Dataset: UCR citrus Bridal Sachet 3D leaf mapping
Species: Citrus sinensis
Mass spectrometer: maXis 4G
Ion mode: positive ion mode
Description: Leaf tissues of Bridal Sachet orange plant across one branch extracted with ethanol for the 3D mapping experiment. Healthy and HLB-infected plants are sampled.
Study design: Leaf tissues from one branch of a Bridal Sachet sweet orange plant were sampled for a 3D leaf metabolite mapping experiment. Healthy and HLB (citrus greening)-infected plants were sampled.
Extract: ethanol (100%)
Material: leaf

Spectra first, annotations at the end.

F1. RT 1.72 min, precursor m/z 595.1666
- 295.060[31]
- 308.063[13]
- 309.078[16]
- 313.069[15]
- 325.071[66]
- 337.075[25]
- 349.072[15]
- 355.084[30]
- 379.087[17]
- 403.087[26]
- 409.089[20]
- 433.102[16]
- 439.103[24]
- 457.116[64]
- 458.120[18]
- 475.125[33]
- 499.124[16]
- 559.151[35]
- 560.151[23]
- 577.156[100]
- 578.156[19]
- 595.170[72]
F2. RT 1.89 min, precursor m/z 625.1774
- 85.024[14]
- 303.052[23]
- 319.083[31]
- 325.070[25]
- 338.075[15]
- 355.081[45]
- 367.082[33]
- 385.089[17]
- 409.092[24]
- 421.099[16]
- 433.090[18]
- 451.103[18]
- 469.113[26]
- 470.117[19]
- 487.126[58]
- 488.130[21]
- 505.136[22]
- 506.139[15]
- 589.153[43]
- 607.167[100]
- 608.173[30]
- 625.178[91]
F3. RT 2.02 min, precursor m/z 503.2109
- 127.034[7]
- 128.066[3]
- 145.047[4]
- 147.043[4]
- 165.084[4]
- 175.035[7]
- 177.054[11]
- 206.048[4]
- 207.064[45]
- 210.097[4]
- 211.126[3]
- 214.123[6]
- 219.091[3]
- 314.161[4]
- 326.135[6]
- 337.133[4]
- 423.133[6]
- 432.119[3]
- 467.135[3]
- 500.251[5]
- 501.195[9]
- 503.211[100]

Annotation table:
F1 (595.1666): Level 3: C27H30O15 | [M+H]+ | Vicenin 2 or isomer | Oc1ccc(-c2cc(=O)c3c(O)c(C4OC(CO)C(O)C(O)C4O)c(O)c(C4OC(CO)C(O)C(O)C4O)c3o2)cc1.
Assigned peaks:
  m/z 295.060 C17H11O5+
  m/z 309.078 C11H17O10+
  m/z 325.071 C18H13O6+
  m/z 337.075 C12H17O11+
  m/z 349.072 C13H17O11+
  m/z 355.084 C12H19O12+
  m/z 403.087 C16H19O12+
  m/z 439.103 C16H23O14+
  m/z 475.125 C23H23O11+
  m/z 499.124 C25H23O11+ loss of C2H8O4
  m/z 577.156 C27H29O14+ loss of H2O
  m/z 595.170 C27H31O15+ (precursor)
F2 (625.1774): Ion formula C28H33O16+; adduct and structure open. Confidence 1.00.
Assigned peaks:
  m/z 303.052 C15H11O7+
  m/z 325.070 C18H13O6+
  m/z 355.081 C19H15O7+
  m/z 367.082 C20H15O7+
  m/z 385.089 C20H17O8+
  m/z 409.092 C15H21O13+
  m/z 421.099 C16H21O13+
  m/z 451.103 C17H23O14+
  m/z 469.113 C17H25O15+
  m/z 505.136 C24H25O12+
  m/z 589.153 C28H29O14+ loss of 2 H2O
  m/z 607.167 C28H31O15+ loss of H2O
  m/z 625.178 C28H33O16+ (precursor)
F3 (503.2109): Ion formula C21H36NaO12+; adduct and structure open. Another ion of the same compound would help confirm this.
Assigned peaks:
  m/z 145.047 C4H10NaO4+
  m/z 147.043 C9H7O2+
  m/z 175.035 C8H8NaO3+
  m/z 177.054 C10H9O3+
  m/z 503.211 C21H36NaO12+ (precursor)
